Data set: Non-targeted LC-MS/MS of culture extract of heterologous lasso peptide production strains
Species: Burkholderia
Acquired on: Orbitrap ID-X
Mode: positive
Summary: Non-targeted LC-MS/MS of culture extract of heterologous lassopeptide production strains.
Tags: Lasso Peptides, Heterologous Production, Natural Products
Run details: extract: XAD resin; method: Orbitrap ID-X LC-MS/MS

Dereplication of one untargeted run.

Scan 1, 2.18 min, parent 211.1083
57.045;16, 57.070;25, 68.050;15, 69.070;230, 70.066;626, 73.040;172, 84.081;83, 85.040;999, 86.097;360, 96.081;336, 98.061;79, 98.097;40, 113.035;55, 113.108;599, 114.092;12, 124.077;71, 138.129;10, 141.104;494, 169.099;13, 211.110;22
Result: The ion is C10H15N2O3+. Class: Carboxylic acids and derivatives.
Peak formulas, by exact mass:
211.110 C10H15N2O3+ precursor
124.077 C7H10NO+ (C3H5NO2 lost)
113.108 C6H13N2+ (C4H2O3 lost)
113.035 C4H5N2O2+ (C6H10O lost)
98.097 C6H12N+
98.061 C5H8NO+
96.081 C6H10N+
86.097 C5H12N+
85.040 C3H5N2O+
84.081 C5H10N+
73.040 C2H5N2O+
70.066 C4H8N+
69.070 C5H9+

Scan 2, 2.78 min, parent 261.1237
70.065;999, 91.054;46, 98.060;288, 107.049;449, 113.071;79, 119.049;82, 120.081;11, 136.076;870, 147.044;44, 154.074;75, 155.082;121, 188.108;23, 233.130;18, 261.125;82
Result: Level 2: cyclo(tyrosyl-prolyl) | C14H16N2O3 | [M+H]+ | O=C1C(Cc2ccc(O)cc2)N=C(O)C2CCCN12. Compound class: Organic acids and derivatives > Carboxylic acids and derivatives.
Peak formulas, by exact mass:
261.125 C14H17N2O3+ precursor
188.108 C12H14NO+ (C2H3NO2 lost)
155.082 C7H11N2O2+ (*C1N=C(O)C2CCCN2C1=O)
147.044 C9H7O2+
136.076 C8H10NO+ tyrosine immonium
119.049 C8H7O+
113.071 C5H9N2O+
107.049 C7H7O+ hydroxybenzyl
98.060 C5H8NO+
70.065 C4H8N+ pyrrolinium (proline/pyrrolidine immonium)

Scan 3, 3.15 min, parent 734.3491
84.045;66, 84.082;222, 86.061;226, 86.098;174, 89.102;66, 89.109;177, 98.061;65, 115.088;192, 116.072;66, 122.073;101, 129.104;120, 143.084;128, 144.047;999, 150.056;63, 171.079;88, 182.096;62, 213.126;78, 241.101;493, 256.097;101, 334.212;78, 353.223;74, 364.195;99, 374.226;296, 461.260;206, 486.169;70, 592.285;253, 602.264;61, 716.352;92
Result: No confident match or formula.

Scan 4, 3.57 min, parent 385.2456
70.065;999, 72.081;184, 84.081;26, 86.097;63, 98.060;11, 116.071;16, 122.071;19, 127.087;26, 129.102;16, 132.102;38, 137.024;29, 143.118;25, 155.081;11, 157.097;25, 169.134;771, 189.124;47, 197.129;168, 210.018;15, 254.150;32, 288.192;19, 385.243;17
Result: C18H33N4O5+; most likely C18H32N4O5 as [M+H]+. No structure assigned. Class: Polypeptides.
Peak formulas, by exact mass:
385.243 C18H33N4O5+ precursor
197.129 C10H17N2O2+
189.124 C8H17N2O3+
169.134 C9H17N2O+
86.097 C5H12N+
72.081 C4H10N+
70.065 C4H8N+

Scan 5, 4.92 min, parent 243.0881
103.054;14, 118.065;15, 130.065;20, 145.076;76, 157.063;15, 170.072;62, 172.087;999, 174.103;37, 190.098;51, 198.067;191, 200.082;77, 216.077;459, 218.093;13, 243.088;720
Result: lumichrome, C12H10N4O2, [M+H]+, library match (level 2). SMILES Cc1cc2nc3nc(O)nc(O)c3nc2cc1C. (Pteridines and derivatives).
Peak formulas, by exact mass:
243.088 C12H11N4O2+ precursor
216.077 C11H10N3O2+ (HCN lost)
200.082 C11H10N3O+ (HNCO lost)
198.067 C11H8N3O+ (CH3NO lost)
172.087 C10H10N3+ (C2HNO2 lost)
170.072 C10H8N3+ (C2H3NO2 lost)
145.076 C9H9N2+ (C3H2N2O2 lost)
130.065 C9H8N+
118.065 C8H8N+
103.054 C8H7+
